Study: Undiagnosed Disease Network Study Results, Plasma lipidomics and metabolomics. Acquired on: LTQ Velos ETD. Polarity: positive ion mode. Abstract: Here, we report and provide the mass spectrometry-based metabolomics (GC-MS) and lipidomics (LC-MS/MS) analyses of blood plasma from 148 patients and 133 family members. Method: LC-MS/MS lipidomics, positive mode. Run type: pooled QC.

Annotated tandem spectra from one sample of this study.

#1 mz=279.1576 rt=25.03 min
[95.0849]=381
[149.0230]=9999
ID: Ion C16H23O4+, likely [M+H]+ of C16H22O4; structure open. Confidence 0.92.
Ranked candidates for C16H22O4 [M+H]+: Dibutyl phthalate, CCCCOC(=O)c1ccccc1C(=O)OCCCC (0.30) | Octyl hydrogen phthalate, CCCCCCCCOC(=O)c1ccccc1C(=O)O (0.06) | Diisobutyl phthalate, CC(C)COC(=O)c1ccccc1C(=O)OCC(C)C (0.06) | something else (0.58)
Peaks: 149.0230 = C8H5O3+ loss of C8H18O

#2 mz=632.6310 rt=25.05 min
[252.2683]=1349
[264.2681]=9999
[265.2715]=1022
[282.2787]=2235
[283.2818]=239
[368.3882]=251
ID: Level 3: Cer 18:1;O2/24:0 | C42H83NO3 | [M+H-H2O]+. Double-bond positions are not determined.
Peaks: 252.2683 = C17H34N+ | 264.2681 = C18H34N+ | 282.2787 = C18H36NO+

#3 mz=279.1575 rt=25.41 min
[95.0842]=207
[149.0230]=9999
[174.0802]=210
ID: Ion C16H23O4+, likely [M+H]+ of C16H22O4; structure open. Confidence 0.92.
Ranked candidates for C16H22O4 [M+H]+: Dibutyl phthalate, CCCCOC(=O)c1ccccc1C(=O)OCCCC (0.30) | Octyl hydrogen phthalate, CCCCCCCCOC(=O)c1ccccc1C(=O)O (0.08) | Diisobutyl phthalate, CC(C)COC(=O)c1ccccc1C(=O)OCC(C)C (0.08) | Butyl isobutyl phthalate, CCCCOC(=O)c1ccccc1C(=O)OCC(C)C (0.03) | something else (0.51)
Peaks: 149.0230 = C8H5O3+ loss of C8H18O

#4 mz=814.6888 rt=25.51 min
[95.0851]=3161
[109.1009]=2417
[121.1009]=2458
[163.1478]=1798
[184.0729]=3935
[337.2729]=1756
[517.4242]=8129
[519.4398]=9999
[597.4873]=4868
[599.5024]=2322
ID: Lipid: TG 48:5 (C51H88O6, [M+NH4]+).
Peaks: 95.0851 = C7H11+ | 109.1009 = C8H13+ | 121.1009 = C9H13+ | 163.1478 = C12H19+ | 337.2729 = C21H37O3+ | 517.4242 = C33H57O4+ | 519.4398 = C33H59O4+ | 597.4873 = C39H65O4+ | 599.5024 = C39H67O4+

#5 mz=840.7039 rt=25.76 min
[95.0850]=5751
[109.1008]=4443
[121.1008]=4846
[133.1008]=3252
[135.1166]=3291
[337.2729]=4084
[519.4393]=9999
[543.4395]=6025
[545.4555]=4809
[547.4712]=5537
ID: Level 3: TG 50:6 | C53H90O6 | [M+NH4]+.
Peaks: 95.0850 = C7H11+ | 109.1008 = C8H13+ | 121.1008 = C9H13+ | 133.1008 = C10H13+ | 135.1166 = C10H15+ | 337.2729 = C21H37O3+ | 519.4393 = C33H59O4+ | 543.4395 = C35H59O4+ | 545.4555 = C35H61O4+ | 547.4712 = C35H63O4+

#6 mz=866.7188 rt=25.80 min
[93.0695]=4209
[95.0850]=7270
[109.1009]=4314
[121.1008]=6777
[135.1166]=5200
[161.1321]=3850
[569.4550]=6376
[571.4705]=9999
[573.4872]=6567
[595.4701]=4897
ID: Lipid: TG 52:7 (C55H92O6, [M+NH4]+). Only the total of carbons and double bonds is known.
Peaks: 93.0695 = C7H9+ | 95.0850 = C7H11+ | 109.1009 = C8H13+ | 121.1008 = C9H13+ | 135.1166 = C10H15+ | 161.1321 = C12H17+ | 569.4550 = C37H61O4+ | 571.4705 = C37H63O4+ | 573.4872 = C37H65O4+ | 595.4701 = C39H63O4+

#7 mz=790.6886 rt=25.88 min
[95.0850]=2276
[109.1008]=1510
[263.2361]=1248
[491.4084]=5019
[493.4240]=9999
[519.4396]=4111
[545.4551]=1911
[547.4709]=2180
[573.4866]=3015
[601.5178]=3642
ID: Lipid: TG 46:3 (C49H88O6, [M+NH4]+). Only the total of carbons and double bonds is known.
Peaks: 95.0850 = C7H11+ | 109.1008 = C8H13+ | 263.2361 = C18H31O+ | 491.4084 = C31H55O4+ | 493.4240 = C31H57O4+ | 519.4396 = C33H59O4+ | 545.4551 = C35H61O4+ | 547.4709 = C35H63O4+ | 573.4866 = C37H65O4+ | 601.5178 = C39H69O4+ loss of C10H23NO2

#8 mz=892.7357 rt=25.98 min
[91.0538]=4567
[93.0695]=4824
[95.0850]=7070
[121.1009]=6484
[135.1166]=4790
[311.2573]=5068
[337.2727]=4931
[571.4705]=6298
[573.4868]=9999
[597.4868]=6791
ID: triacylglycerol; TG 54:8; C57H94O6; [M+NH4]+.
Peaks: 91.0538 = C7H7+ | 93.0695 = C7H9+ | 95.0850 = C7H11+ | 121.1009 = C9H13+ | 135.1166 = C10H15+ | 311.2573 = C19H35O3+ | 337.2727 = C21H37O3+ | 571.4705 = C37H63O4+ | 573.4868 = C37H65O4+ | 597.4868 = C39H65O4+

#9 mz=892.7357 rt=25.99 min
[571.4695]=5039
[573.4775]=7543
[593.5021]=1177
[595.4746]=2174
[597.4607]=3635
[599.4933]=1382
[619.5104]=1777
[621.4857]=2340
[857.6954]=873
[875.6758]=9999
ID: Level 3: TG 54:8 | C57H94O6 | [M+NH4]+.
Peaks: 571.4695 = C37H63O4+ | 593.5021 = C36H67NO5+• | 619.5104 = C42H67O3+ | 621.4857 = C41H65O4+ | 857.6954 = C57H93O5+ loss of H2O + NH3

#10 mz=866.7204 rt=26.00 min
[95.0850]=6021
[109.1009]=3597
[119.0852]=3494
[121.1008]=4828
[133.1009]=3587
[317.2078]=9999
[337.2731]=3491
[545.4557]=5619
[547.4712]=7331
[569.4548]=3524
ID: [M+NH4]+ of TG 52:7, C55H92O6 (rule-based lipid annotation). Sum composition; the individual chains are not resolved.
Peaks: 95.0850 = C7H11+ | 109.1009 = C8H13+ | 119.0852 = C9H11+ | 121.1008 = C9H13+ | 133.1009 = C10H13+ | 337.2731 = C21H37O3+ | 545.4557 = C35H61O4+ | 547.4712 = C35H63O4+ | 569.4548 = C37H61O4+

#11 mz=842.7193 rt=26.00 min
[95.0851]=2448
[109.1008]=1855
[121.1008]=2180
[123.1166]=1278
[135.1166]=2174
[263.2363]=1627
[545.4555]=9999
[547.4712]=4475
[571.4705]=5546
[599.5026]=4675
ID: [M+NH4]+ of TG 50:5, C53H92O6 (rule-based lipid annotation).
Peaks: 95.0851 = C7H11+ | 109.1008 = C8H13+ | 121.1008 = C9H13+ | 123.1166 = C9H15+ | 135.1166 = C10H15+ | 263.2363 = C18H31O+ | 545.4555 = C35H61O4+ | 547.4712 = C35H63O4+ | 571.4705 = C37H63O4+ | 599.5026 = C39H67O4+

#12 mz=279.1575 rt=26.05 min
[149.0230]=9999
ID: Ion C16H23O4+, likely [M+H]+ of C16H22O4; structure open. Confidence 0.95.
Ranked candidates for C16H22O4 [M+H]+: Dibutyl phthalate, CCCCOC(=O)c1ccccc1C(=O)OCCCC (0.29) | Diisobutyl phthalate, CC(C)COC(=O)c1ccccc1C(=O)OCC(C)C (0.08) | Octyl hydrogen phthalate, CCCCCCCCOC(=O)c1ccccc1C(=O)O (0.07) | something else (0.56)
Peaks: 149.0230 = C8H5O3+ loss of C8H18O

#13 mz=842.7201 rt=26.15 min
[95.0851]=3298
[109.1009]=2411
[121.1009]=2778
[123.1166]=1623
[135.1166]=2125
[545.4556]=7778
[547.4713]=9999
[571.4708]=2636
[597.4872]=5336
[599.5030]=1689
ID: triacylglycerol; TG 50:5; C53H92O6; [M+NH4]+.
Peaks: 95.0851 = C7H11+ | 109.1009 = C8H13+ | 121.1009 = C9H13+ | 123.1166 = C9H15+ | 135.1166 = C10H15+ | 545.4556 = C35H61O4+ | 547.4713 = C35H63O4+ | 571.4708 = C37H63O4+ | 597.4872 = C39H65O4+ | 599.5030 = C39H67O4+

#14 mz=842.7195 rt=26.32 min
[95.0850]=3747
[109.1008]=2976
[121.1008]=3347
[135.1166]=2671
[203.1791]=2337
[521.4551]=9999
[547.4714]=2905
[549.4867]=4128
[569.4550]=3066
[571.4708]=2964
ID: triacylglycerol; TG 50:5; C53H92O6; [M+NH4]+. Sum composition; the individual chains are not resolved.
Peaks: 95.0850 = C7H11+ | 109.1008 = C8H13+ | 121.1008 = C9H13+ | 135.1166 = C10H15+ | 203.1791 = C15H23+ | 521.4551 = C33H61O4+ | 547.4714 = C35H63O4+ | 549.4867 = C35H65O4+ | 569.4550 = C37H61O4+ | 571.4708 = C37H63O4+

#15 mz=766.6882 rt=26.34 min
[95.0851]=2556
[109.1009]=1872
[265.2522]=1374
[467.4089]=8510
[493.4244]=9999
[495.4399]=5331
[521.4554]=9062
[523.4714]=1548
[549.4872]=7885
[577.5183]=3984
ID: Level 3: TG 44:1 | C47H88O6 | [M+NH4]+.
Peaks: 95.0851 = C7H11+ | 109.1009 = C8H13+ | 265.2522 = C18H33O+ | 467.4089 = C29H55O4+ | 493.4244 = C31H57O4+ | 495.4399 = C31H59O4+ | 521.4554 = C33H61O4+ | 523.4714 = C33H63O4+ | 549.4872 = C35H65O4+ | 577.5183 = C37H69O4+ loss of C10H23NO2

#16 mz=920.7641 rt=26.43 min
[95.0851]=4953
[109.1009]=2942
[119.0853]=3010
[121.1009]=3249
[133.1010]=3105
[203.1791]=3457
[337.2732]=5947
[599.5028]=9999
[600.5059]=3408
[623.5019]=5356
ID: triacylglycerol; TG 56:8; C59H98O6; [M+NH4]+. Sum composition; the individual chains are not resolved.
Peaks: 95.0851 = C7H11+ | 109.1009 = C8H13+ | 119.0853 = C9H11+ | 121.1009 = C9H13+ | 133.1010 = C10H13+ | 203.1791 = C15H23+ | 337.2732 = C21H37O3+ | 599.5028 = C39H67O4+ | 623.5019 = C41H67O4+

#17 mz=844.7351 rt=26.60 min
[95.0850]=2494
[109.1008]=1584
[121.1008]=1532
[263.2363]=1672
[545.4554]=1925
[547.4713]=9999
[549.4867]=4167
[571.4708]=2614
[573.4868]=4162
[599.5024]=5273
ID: Level 3: TG 50:4 | C53H94O6 | [M+NH4]+.
Peaks: 95.0850 = C7H11+ | 109.1008 = C8H13+ | 121.1008 = C9H13+ | 263.2363 = C18H31O+ | 545.4554 = C35H61O4+ | 547.4713 = C35H63O4+ | 549.4867 = C35H65O4+ | 571.4708 = C37H63O4+ | 573.4868 = C37H65O4+ | 599.5024 = C39H67O4+

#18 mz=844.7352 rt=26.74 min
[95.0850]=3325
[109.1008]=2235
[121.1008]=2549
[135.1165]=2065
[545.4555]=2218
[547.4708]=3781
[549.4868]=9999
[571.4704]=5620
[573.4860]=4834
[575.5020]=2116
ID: Lipid: TG 50:4 (C53H94O6, [M+NH4]+).
Peaks: 95.0850 = C7H11+ | 109.1008 = C8H13+ | 121.1008 = C9H13+ | 135.1165 = C10H15+ | 545.4555 = C35H61O4+ | 547.4708 = C35H63O4+ | 549.4868 = C35H65O4+ | 571.4704 = C37H63O4+ | 573.4860 = C37H65O4+ | 575.5020 = C37H67O4+

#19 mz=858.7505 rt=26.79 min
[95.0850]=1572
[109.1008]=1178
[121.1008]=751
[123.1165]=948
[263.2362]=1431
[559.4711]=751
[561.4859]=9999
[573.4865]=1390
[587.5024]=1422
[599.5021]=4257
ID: Level 3: TG 51:4 | C54H96O6 | [M+NH4]+.
Peaks: 95.0850 = C7H11+ | 109.1008 = C8H13+ | 121.1008 = C9H13+ | 123.1165 = C9H15+ | 263.2362 = C18H31O+ | 559.4711 = C36H63O4+ | 561.4859 = C36H65O4+ | 573.4865 = C37H65O4+ | 587.5024 = C38H67O4+ | 599.5021 = C39H67O4+

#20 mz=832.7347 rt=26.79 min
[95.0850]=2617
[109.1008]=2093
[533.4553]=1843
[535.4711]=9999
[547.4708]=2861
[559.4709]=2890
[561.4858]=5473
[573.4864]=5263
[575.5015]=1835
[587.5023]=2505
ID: Level 3: TG 49:3 | C52H94O6 | [M+NH4]+. Sum composition; the individual chains are not resolved.
Peaks: 95.0850 = C7H11+ | 109.1008 = C8H13+ | 533.4553 = C34H61O4+ | 535.4711 = C34H63O4+ | 547.4708 = C35H63O4+ | 559.4709 = C36H63O4+ | 561.4858 = C36H65O4+ | 573.4864 = C37H65O4+ | 575.5015 = C37H67O4+ | 587.5023 = C38H67O4+
